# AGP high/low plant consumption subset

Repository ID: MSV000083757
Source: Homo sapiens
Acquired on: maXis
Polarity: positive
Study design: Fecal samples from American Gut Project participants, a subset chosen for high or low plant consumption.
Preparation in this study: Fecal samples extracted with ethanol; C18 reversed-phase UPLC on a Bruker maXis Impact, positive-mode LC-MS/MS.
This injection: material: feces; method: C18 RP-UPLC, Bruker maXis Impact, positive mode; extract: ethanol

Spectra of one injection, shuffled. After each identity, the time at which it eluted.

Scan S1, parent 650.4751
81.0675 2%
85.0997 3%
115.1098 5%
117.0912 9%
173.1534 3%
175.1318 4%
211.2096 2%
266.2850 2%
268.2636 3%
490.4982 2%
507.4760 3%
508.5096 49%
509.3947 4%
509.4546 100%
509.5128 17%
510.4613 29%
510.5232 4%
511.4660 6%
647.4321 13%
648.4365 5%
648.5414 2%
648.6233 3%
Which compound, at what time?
Fragments are those of a phosphatidylethanolamine. Mass fits PE 29:0, C34H68NO8P, as [M+H]+. Sum composition; the individual chains are not resolved. Eluted at 12.0 min.
Fragment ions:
  117.0912 = C6H13O2+
  175.1318 = C9H19O3+
  509.3947 = C27H58O6P+ loss of C7H11NO2
  509.4546 = C32H61O4+ loss of C2H8NO4P

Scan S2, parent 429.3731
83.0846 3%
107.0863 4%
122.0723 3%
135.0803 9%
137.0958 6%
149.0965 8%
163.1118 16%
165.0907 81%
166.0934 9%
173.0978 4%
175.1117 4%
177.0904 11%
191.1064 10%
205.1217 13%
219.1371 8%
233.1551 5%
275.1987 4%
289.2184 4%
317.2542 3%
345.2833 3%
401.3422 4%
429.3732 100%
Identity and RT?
Composition C29H49O2+; not identified further. Class: Prenol lipids. Eluted at 8.5 min.
Ranked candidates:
  Cc1c(C)c2c(c(C)c1O)C=CC(C)(CCCC(C)CCCC(C)CCCC(C)C)O2 as [M+H]+, p=12%
  Tocopherylquinone, CC1=C(C)C(=O)C(CCC(C)(O)CCCC(C)CCCC(C)CCCC(C)C)=C(C)C1=O as [M+H-H2O]+, p=9%
  Cc1c(C)c2c(c(C)c1O)CCC(C)(CCCC(C)CCCC(C)CCCC(C)(C)O)O2 as [M+H-H2O]+, p=4%
  13-hydroxy-alpha-tocopherol, Cc1c(C)c2c(c(C)c1O)CCC(C)(CCCC(C)CCCC(C)CCCC(C)CO)O2 as [M+H-H2O]+, p=3%
  something else, p=72%
Fragment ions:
  135.0803 = C9H11O+
  137.0958 = C9H13O+
  163.1118 = C11H15O+
  165.0907 = C10H13O2+
  175.1117 = C12H15O+
  177.0904 = C11H13O2+
  191.1064 = C12H15O2+
  205.1217 = C13H17O2+
  219.1371 = C14H19O2+
  275.1987 = C18H27O2+ loss of C11H22
  429.3732 = C29H49O2+ (precursor)

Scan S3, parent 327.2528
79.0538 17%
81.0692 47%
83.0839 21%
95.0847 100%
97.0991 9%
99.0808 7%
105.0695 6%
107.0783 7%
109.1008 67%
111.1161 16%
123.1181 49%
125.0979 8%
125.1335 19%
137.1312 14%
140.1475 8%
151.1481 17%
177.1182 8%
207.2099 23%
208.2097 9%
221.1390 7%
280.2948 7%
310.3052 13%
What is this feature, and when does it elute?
Composition C19H35O4+; not identified further. Eluted at 5.8 min.
Fragment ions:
  79.0538 = C6H7+
  81.0692 = C6H9+
  95.0847 = C7H11+
  99.0808 = C6H11O+
  105.0695 = C8H9+
  109.1008 = C8H13+
  111.1161 = C8H15+
  137.1312 = C10H17+ loss of C9H18O4
  151.1481 = C11H19+ loss of C8H16O4
  207.2099 = C15H27+ loss of C4H8O4

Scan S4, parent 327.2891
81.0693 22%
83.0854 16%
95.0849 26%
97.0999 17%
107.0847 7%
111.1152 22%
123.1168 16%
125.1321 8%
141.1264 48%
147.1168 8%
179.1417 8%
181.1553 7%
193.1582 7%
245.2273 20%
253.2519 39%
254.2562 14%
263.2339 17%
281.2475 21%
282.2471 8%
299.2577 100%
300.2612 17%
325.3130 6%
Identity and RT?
Ion C20H39O3+, likely [M+H]+ of C20H38O3; structure open. Eluted at 6.9 min.
Ranked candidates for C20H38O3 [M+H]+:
  ethyl 10-oxooctadecanoate, CCCCCCCCC(=O)CCCCCCCCC(=O)OCC, p=25%
  something else, p=75%
Fragment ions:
  81.0693 = C6H9+
  83.0854 = C6H11+
  95.0849 = C7H11+
  97.0999 = C7H13+
  107.0847 = C8H11+
  123.1168 = C9H15+
  125.1321 = C9H17+
  141.1264 = C9H17O+ loss of C11H22O2
  147.1168 = C11H15+ loss of C9H24O3
  179.1417 = C12H19O+ loss of C8H20O2
  253.2519 = C17H33O+ loss of C3H6O2
  299.2577 = C18H35O3+ loss of C2H4

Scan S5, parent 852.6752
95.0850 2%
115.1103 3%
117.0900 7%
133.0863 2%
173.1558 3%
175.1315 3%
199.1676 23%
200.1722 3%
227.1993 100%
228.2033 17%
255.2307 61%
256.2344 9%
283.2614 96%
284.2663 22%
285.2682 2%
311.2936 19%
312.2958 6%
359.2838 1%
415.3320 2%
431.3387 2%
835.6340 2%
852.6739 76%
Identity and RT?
Ion C46H94NO12+, likely [M+NH4]+ of C46H90O12; structure open. Eluted at 9.3 min.
Ranked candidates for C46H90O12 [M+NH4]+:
  CCCCCCCCCCCCCCCC(=O)OCCOCCOCCOCCOCCOCCOCCOCCOCCOC(=O)CCCCCCCCCCC, p=48%
  CCCCCCCCCCCCCC(=O)OCCOCCOCCOCCOCCOCCOCCOCCOCCOC(=O)CCCCCCCCCCCCC (in silico), p=6%
  something else, p=46%
Fragment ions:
  117.0900 = C6H13O2+
  199.1676 = C12H23O2+
  227.1993 = C14H27O2+
  255.2307 = C16H31O2+
  283.2614 = C18H35O2+
  311.2936 = C20H39O2+
  852.6739 = C46H94NO12+ (precursor)

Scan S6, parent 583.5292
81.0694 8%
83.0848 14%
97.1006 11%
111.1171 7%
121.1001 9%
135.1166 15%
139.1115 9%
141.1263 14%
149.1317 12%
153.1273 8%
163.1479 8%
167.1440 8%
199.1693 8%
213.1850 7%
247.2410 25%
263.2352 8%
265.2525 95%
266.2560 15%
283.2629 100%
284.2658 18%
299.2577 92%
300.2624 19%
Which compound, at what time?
Ion C36H71O5+, likely [M+H]+ of C36H70O5; structure open. Eluted at 9.0 min.
Ranked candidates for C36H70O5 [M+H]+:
  12-(12-hydroxyoctadecanoyloxy)octadecanoic acid, CCCCCCC(O)CCCCCCCCCCC(=O)OC(CCCCCC)CCCCCCCCCCC(=O)O, p=7%
  12-(7-hydroxyoctadecanoyloxy)octadecanoic acid, CCCCCCCCCCCC(O)CCCCCC(=O)OC(CCCCCC)CCCCCCCCCCC(=O)O, p=5%
  18-(18-hydroxyoctadecanoyloxy)octadecanoic acid, O=C(O)CCCCCCCCCCCCCCCCCOC(=O)CCCCCCCCCCCCCCCCCO, p=3%
  something else, p=85%
Fragment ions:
  81.0694 = C6H9+
  83.0848 = C6H11+
  97.1006 = C7H13+
  111.1171 = C8H15+
  121.1001 = C9H13+
  135.1166 = C10H15+
  139.1115 = C9H15O+
  141.1263 = C9H17O+
  149.1317 = C11H17+
  153.1273 = C10H17O+
  163.1479 = C12H19+
  247.2410 = C18H31+
  263.2352 = C18H31O+
  283.2629 = C18H35O2+
  299.2577 = C18H35O3+

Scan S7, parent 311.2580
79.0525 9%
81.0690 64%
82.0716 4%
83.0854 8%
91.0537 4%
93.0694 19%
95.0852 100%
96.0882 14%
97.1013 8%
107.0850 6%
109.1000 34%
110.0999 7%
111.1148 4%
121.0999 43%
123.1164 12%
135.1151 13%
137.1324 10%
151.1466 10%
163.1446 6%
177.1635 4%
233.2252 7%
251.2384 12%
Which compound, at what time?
Composition C19H35O3+; not identified further. Eluted at 5.4 min.
Fragment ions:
  81.0690 = C6H9+
  83.0854 = C6H11+
  91.0537 = C7H7+
  93.0694 = C7H9+
  95.0852 = C7H11+
  97.1013 = C7H13+
  107.0850 = C8H11+
  109.1000 = C8H13+
  121.0999 = C9H13+ loss of C10H22O3
  123.1164 = C9H15+ loss of C10H20O3
  137.1324 = C10H17+ loss of C9H18O3
  151.1466 = C11H19+ loss of C8H16O3
  233.2252 = C17H29+ loss of C2H6O3

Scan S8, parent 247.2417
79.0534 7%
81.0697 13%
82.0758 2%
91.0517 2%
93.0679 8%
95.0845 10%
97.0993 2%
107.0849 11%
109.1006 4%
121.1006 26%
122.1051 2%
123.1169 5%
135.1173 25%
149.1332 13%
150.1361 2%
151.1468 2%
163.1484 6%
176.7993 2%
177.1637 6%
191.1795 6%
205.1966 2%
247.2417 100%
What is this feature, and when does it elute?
Composition C18H31+; not identified further. Eluted at 5.4 min.
Fragment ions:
  79.0534 = C6H7+ loss of C12H24
  81.0697 = C6H9+ loss of C12H22
  95.0845 = C7H11+ loss of C11H20
  107.0849 = C8H11+ loss of C10H20
  109.1006 = C8H13+ loss of C10H18
  121.1006 = C9H13+ loss of C9H18
  123.1169 = C9H15+ loss of C9H16
  151.1468 = C11H19+ loss of C7H12
  177.1637 = C13H21+ loss of C5H10
  191.1795 = C14H23+ loss of C4H8
  247.2417 = C18H31+ (precursor)

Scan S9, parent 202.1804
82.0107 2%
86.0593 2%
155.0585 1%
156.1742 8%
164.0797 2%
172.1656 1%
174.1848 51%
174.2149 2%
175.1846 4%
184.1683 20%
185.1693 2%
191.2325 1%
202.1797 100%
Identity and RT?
Ion C11H24NO2+, likely [M+H]+ of C11H23NO2; structure open. Eluted at 3.3 min.
Ranked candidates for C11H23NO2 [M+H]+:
  CCCCCCCCN(C=O)CCO (in silico), p=18%
  something else, p=82%
Fragment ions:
  156.1742 = C10H22N+ loss of CH2O2
  174.1848 = C10H24NO+ loss of CO
  184.1683 = C11H22NO+ loss of H2O
  202.1797 = C11H24NO2+ (precursor)

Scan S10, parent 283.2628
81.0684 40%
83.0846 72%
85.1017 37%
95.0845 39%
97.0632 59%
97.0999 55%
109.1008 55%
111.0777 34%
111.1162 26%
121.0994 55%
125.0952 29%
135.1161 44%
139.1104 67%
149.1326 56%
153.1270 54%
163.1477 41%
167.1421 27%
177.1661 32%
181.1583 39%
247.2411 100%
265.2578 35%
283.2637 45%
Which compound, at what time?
Composition C18H35O2+; not identified further. Eluted at 6.9 min.
Fragment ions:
  83.0846 = C6H11+
  85.1017 = C6H13+ loss of C12H22O2
  95.0845 = C7H11+ loss of C11H24O2
  97.0999 = C7H13+ loss of C11H22O2
  109.1008 = C8H13+ loss of C10H22O2
  111.1162 = C8H15+ loss of C10H20O2
  125.0952 = C8H13O+ loss of C10H22O
  135.1161 = C10H15+ loss of C8H20O2
  139.1104 = C9H15O+ loss of C9H20O
  149.1326 = C11H17+ loss of C7H18O2
  153.1270 = C10H17O+ loss of C8H18O
  167.1421 = C11H19O+ loss of C7H16O
  181.1583 = C12H21O+ loss of C6H14O
  247.2411 = C18H31+ loss of 2 H2O
  283.2637 = C18H35O2+ (precursor)

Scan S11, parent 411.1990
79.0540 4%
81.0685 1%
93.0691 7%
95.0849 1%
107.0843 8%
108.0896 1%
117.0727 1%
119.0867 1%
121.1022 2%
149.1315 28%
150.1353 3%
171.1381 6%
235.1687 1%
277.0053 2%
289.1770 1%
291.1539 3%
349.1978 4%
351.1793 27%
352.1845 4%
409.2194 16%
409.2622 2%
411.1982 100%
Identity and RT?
Ion C19H32NaO8+, likely [M+Na]+ of C19H32O8; structure open. Eluted at 4.0 min.
Fragment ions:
  79.0540 = C6H7+
  93.0691 = C7H9+
  95.0849 = C7H11+
  107.0843 = C8H11+
  149.1315 = C11H17+
  171.1381 = C10H19O2+
  235.1687 = C15H23O2+ loss of C4H9NaO6
  289.1770 = C16H26NaO3+ loss of C3H6O5
  349.1978 = C18H30NaO5+ loss of CH2O3
  351.1793 = C19H27O6+ loss of H5NaO2
  411.1982 = C19H32NaO8+ (precursor)

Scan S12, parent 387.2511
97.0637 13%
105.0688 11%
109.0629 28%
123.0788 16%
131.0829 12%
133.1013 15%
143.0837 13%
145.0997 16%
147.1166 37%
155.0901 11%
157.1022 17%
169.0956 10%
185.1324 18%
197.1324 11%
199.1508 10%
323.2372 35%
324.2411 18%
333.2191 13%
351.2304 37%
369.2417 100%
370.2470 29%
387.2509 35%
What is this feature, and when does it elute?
Ion C24H35O4+, likely [M+H]+ of C24H34O4; structure open. Class: Steroids and steroid derivatives. Eluted at 3.6 min.
Ranked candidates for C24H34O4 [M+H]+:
  3,12-Dioxochol-4-en-24-oic Acid, CC(CCC(=O)O)C1CCC2C3CCC4=CC(=O)CCC4(C)C3CC(=O)C12C, p=40%
  CC12CCC(=O)C=C1CCC1C2CCC2(C)C1C1CCC1C2(O)CCC(=O)O, p=3%
  something else, p=57%
Fragment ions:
  97.0637 = C6H9O+
  105.0688 = C8H9+
  133.1013 = C10H13+
  145.0997 = C11H13+
  147.1166 = C11H15+
  185.1324 = C14H17+
  197.1324 = C15H17+ loss of C9H18O4
  333.2191 = C24H29O+ loss of 3 H2O
  351.2304 = C24H31O2+ loss of 2 H2O
  369.2417 = C24H33O3+ loss of H2O
  387.2509 = C24H35O4+ (precursor)

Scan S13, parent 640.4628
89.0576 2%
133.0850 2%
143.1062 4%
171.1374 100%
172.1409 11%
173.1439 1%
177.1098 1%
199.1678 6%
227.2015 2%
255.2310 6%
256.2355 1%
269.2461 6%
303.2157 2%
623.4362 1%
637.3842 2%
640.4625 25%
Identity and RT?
Ion C32H66NO11+, likely [M+NH4]+ of C32H62O11; structure open. Eluted at 6.2 min.
Ranked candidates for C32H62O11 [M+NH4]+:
  CCCCCCCC(=O)OCCOCCOCCOCCOCCOCCOCCOCCOC(=O)CCCCCCC, p=49%
  CCCCCCCC(=O)OCCOCCOCCOCCOCCOCCOCCOCCOC(=O)C(CC)CCCC, p=5%
  something else, p=46%
Fragment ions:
  143.1062 = C8H15O2+
  171.1374 = C10H19O2+
  199.1678 = C12H23O2+
  255.2310 = C16H31O2+
  269.2461 = C17H33O2+
  640.4625 = C32H66NO11+ (precursor)

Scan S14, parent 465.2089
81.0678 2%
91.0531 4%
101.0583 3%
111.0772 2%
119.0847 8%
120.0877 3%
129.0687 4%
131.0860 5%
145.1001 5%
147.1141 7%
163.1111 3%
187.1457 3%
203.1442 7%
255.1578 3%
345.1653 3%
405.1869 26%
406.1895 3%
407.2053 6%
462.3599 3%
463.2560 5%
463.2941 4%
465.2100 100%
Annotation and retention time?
Composition C22H34NaO9+; not identified further. Eluted at 3.6 min.
Fragment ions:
  91.0531 = C7H7+
  101.0583 = C5H9O2+
  111.0772 = C5H12NaO+
  119.0847 = C9H11+
  129.0687 = C10H9+
  145.1001 = C11H13+
  163.1111 = C11H15O+
  255.1578 = C14H23O4+
  345.1653 = C18H26NaO5+ loss of C4H8O4
  405.1869 = C20H30NaO7+ loss of C2H4O2
  407.2053 = C22H31O7+ loss of H3NaO2
  465.2100 = C22H34NaO9+ (precursor)

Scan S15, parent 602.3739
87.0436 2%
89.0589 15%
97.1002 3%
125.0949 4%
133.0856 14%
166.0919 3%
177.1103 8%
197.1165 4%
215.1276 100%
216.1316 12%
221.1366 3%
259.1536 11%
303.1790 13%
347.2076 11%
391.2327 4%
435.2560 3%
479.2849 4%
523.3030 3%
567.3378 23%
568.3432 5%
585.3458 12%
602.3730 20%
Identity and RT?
Ion C27H56NO13+, likely [M+NH4]+ of C27H52O13; structure open. Eluted at 3.0 min.
Ranked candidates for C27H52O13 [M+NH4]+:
  O=C(O)CCCCCCCC(=O)OCCOCCOCCOCCOCCOCCOCCOCCOCCO (in silico), p=15%
  O=C(CCCCCCCC(=O)OCCOCCOCCOCCOCCO)OCCOCCOCCOCCO (in silico), p=7%
  something else, p=78%
Fragment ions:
  89.0589 = C4H9O2+
  133.0856 = C6H13O3+
  197.1165 = C11H17O3+
  215.1276 = C11H19O4+
  259.1536 = C13H23O5+
  303.1790 = C15H27O6+
  585.3458 = C27H53O13+ loss of NH3
  602.3730 = C27H56NO13+ (precursor)

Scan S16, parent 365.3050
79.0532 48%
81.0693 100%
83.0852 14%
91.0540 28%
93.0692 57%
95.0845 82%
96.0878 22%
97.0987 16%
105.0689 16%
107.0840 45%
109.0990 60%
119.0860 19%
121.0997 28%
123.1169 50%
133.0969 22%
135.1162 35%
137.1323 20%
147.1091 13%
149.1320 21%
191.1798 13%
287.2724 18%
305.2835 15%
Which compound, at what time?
Composition C23H41O3+; not identified further. Eluted at 6.3 min.
Fragment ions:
  79.0532 = C6H7+
  81.0693 = C6H9+
  83.0852 = C6H11+
  91.0540 = C7H7+
  93.0692 = C7H9+
  95.0845 = C7H11+
  105.0689 = C8H9+
  107.0840 = C8H11+
  121.0997 = C9H13+
  123.1169 = C9H15+
  135.1162 = C10H15+
  137.1323 = C10H17+
  149.1320 = C11H17+
  287.2724 = C21H35+ loss of C2H6O3
  305.2835 = C21H37O+ loss of C2H4O2

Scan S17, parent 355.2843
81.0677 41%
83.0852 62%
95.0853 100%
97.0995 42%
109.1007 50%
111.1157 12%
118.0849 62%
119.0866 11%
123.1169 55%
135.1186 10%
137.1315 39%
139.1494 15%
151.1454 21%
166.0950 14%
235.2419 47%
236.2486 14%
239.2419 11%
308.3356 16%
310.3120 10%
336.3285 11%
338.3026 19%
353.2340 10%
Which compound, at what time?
Composition C21H39O4+; not identified further. Eluted at 6.5 min.
Fragment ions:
  83.0852 = C6H11+
  95.0853 = C7H11+
  109.1007 = C8H13+
  111.1157 = C8H15+
  123.1169 = C9H15+
  137.1315 = C10H17+

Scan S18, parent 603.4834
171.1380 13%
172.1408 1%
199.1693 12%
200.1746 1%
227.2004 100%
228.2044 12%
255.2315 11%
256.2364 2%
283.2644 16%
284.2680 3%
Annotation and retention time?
Composition C34H67O8+; not identified further. Another ion of the same compound would help confirm this. Eluted at 8.6 min.
Fragment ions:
  171.1380 = C10H19O2+
  227.2004 = C14H27O2+
  255.2315 = C16H31O2+

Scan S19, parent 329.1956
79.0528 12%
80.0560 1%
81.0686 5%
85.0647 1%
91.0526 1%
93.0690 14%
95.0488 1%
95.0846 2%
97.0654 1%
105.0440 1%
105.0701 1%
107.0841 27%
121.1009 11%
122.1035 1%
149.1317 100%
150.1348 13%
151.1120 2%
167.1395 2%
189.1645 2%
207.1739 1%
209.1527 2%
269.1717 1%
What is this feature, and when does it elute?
Ion C17H29O6+, likely [M+H]+ of C17H28O6; structure open. Class: Carboxylic acids and derivatives. Eluted at 4.0 min.
Fragment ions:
  81.0686 = C6H9+
  93.0690 = C7H9+
  107.0841 = C8H11+
  121.1009 = C9H13+
  149.1317 = C11H17+ loss of C6H12O6

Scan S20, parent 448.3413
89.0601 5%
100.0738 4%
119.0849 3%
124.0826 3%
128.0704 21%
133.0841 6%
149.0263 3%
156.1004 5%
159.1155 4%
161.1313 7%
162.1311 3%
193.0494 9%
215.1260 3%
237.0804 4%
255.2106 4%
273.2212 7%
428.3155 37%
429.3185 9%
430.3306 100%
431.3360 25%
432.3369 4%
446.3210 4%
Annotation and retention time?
Composition C27H46NO4+; not identified further. Eluted at 3.1 min.
Fragment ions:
  128.0704 = C6H10NO2+
  156.1004 = C8H14NO2+
  161.1313 = C12H17+
  193.0494 = C10H9O4+
  430.3306 = C27H44NO3+ loss of H2O

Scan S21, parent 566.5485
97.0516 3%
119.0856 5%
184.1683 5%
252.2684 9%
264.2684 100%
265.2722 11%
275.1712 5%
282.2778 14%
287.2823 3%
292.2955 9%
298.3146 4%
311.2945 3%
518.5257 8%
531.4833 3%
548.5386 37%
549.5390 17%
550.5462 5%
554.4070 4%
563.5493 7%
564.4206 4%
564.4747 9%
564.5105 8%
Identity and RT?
Level 3: Cer 18:1;O2/18:0 | C36H71NO3 | [M+H]+. Double-bond positions are not determined. Eluted at 12.0 min.
Fragment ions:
  119.0856 = C9H11+
  184.1683 = C11H22NO+
  252.2684 = C17H34N+
  282.2778 = C18H36NO+
  518.5257 = C35H68NO+ loss of CH4O2
  548.5386 = C36H70NO2+ loss of H2O

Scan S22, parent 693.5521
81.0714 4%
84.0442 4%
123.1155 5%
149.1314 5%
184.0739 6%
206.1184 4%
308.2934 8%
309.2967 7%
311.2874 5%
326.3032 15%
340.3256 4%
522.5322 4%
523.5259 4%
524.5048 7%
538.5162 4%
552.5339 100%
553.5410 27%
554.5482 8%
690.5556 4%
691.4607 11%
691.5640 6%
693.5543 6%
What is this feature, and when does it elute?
Composition C37H78N2O7P+; not identified further. Class: Organic phosphoric acids and derivatives. Eluted at 12.0 min.
Fragment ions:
  123.1155 = C9H15+
  149.1314 = C11H17+
  184.0739 = C12H10NO+
  308.2934 = C20H38NO+
  326.3032 = C20H40NO2+
  538.5162 = C34H68NO3+ loss of C3H10NO4P
  552.5339 = C35H70NO3+ loss of C2H8NO4P
  554.5482 = C35H72NO3+ loss of C2H6NO4P
  693.5543 = C37H78N2O7P+ (precursor)

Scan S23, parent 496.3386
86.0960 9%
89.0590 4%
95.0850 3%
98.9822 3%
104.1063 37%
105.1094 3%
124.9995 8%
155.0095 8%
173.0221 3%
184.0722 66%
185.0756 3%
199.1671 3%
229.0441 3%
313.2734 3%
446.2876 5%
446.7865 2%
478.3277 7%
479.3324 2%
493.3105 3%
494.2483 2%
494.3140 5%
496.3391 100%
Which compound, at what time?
Lipid: LPC 16:0 (C24H50NO7P, [M+H]+). Eluted at 4.9 min.
Fragment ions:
  86.0960 = C5H12N+
  95.0850 = C7H11+
  104.1063 = C5H14NO+
  124.9995 = C2H6O4P+
  155.0095 = C3H8O5P+
  184.0722 = C5H15NO4P+
  313.2734 = C19H37O3+ loss of C5H14NO4P
  478.3277 = C24H49NO6P+ loss of H2O
  496.3391 = C24H51NO7P+ (precursor)

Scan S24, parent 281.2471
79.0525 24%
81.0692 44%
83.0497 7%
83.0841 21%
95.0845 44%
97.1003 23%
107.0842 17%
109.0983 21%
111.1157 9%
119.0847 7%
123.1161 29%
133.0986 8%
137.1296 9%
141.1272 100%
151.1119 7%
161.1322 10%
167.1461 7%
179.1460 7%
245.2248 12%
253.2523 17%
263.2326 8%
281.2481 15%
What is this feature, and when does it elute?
Composition C18H33O2+; not identified further. Eluted at 5.6 min.
Fragment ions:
  81.0692 = C6H9+
  83.0497 = C5H7O+ loss of C13H26O
  83.0841 = C6H11+ loss of C12H22O2
  95.0845 = C7H11+ loss of C11H22O2
  97.1003 = C7H13+ loss of C11H20O2
  107.0842 = C8H11+ loss of C10H22O2
  111.1157 = C8H15+ loss of C10H18O2
  119.0847 = C9H11+ loss of C9H22O2
  123.1161 = C9H15+ loss of C9H18O2
  141.1272 = C9H17O+ loss of C9H16O
  151.1119 = C10H15O+ loss of C8H18O
  245.2248 = C18H29+ loss of 2 H2O
  253.2523 = C17H33O+ loss of CO
  281.2481 = C18H33O2+ (precursor)

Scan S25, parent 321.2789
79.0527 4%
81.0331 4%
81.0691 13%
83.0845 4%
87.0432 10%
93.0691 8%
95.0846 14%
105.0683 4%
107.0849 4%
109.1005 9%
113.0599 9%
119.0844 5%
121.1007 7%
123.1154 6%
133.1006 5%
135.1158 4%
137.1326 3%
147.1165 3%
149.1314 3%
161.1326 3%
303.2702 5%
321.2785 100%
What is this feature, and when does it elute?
Composition C21H37O2+; not identified further. Eluted at 5.8 min.
Fragment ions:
  81.0331 = C5H5O+
  81.0691 = C6H9+
  83.0845 = C6H11+
  87.0432 = C4H7O2+
  93.0691 = C7H9+
  95.0846 = C7H11+
  107.0849 = C8H11+
  109.1005 = C8H13+
  113.0599 = C6H9O2+
  119.0844 = C9H11+
  121.1007 = C9H13+
  123.1154 = C9H15+ loss of C12H22O2
  133.1006 = C10H13+ loss of C11H24O2
  135.1158 = C10H15+ loss of C11H22O2
  137.1326 = C10H17+ loss of C11H20O2
  147.1165 = C11H15+ loss of C10H22O2
  149.1314 = C11H17+ loss of C10H20O2
  161.1326 = C12H17+ loss of C9H20O2
  321.2785 = C21H37O2+ (precursor)

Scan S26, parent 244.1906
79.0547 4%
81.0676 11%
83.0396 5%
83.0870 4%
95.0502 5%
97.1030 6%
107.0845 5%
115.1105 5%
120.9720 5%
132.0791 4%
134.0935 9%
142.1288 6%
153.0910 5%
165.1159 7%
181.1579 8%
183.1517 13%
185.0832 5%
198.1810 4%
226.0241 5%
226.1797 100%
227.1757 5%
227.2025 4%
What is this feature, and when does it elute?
Ion C13H26NO3+, likely [M+H]+ of C13H25NO3; structure open. Eluted at 3.1 min.
Ranked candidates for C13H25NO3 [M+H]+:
  N-Undecanoylglycine, CCCCCCCCCCC(=O)NCC(=O)O, p=42%
  something else, p=58%
Fragment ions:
  79.0547 = C6H7+ loss of C7H19NO3
  107.0845 = C8H11+ loss of C5H15NO3
  115.1105 = C7H15O+ loss of C6H11NO2
  181.1579 = C12H21O+ loss of CH5NO2
  226.1797 = C13H24NO2+ loss of H2O

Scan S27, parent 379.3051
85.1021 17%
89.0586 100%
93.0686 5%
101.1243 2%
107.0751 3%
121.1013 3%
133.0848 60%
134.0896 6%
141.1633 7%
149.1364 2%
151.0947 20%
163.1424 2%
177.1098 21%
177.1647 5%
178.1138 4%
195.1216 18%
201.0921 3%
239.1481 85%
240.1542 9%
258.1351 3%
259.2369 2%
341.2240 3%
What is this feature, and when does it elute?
Ion C20H43O6+, likely [M+H]+ of C20H42O6; structure open. Class: Organooxygen compounds. Eluted at 4.7 min.
Ranked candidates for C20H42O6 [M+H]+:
  2-[2-[2-[2-(2-decoxyethoxy)ethoxy]ethoxy]ethoxy]ethanol, CCCCCCCCCCOCCOCCOCCOCCOCCO, p=43%
  CCCCCCCCC(C)OCCOCCOCCOCCOCCO, p=17%
  CCCCCCC(C)CCOCCOCCOCCOCCOCCO, p=4%
  something else, p=36%
Fragment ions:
  89.0586 = C4H9O2+
  93.0686 = C7H9+
  133.0848 = C6H13O3+
  141.1633 = C10H21+
  195.1216 = C8H19O5+ loss of C12H24O
  239.1481 = C10H23O6+ loss of C10H20

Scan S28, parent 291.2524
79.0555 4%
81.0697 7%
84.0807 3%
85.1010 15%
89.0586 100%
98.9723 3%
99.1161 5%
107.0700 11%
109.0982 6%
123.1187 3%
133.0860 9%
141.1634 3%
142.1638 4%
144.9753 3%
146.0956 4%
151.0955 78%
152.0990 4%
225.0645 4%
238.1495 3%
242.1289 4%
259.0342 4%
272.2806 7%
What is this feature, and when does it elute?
Ion C16H35O4+, likely [M+H]+ of C16H34O4; structure open. Eluted at 4.7 min.
Ranked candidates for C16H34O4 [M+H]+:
  2-[2-(2-decoxyethoxy)ethoxy]ethanol, CCCCCCCCCCOCCOCCOCCO, p=30%
  2-[2-[2-(8-methylnonoxy)ethoxy]ethoxy]ethanol, CC(C)CCCCCCCOCCOCCOCCO, p=16%
  2-[2-[2-(7-methylnonoxy)ethoxy]ethoxy]ethanol, CCC(C)CCCCCCOCCOCCOCCO, p=6%
  2-[2-[2-(3-methylnonoxy)ethoxy]ethoxy]ethanol, CCCCCCC(C)CCOCCOCCOCCO, p=6%
  something else, p=42%
Fragment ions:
  81.0697 = C6H9+
  85.1010 = C6H13+
  99.1161 = C7H15+ loss of C9H20O4
  107.0700 = C4H11O3+ loss of C12H24O
  151.0955 = C6H15O4+ loss of C10H20
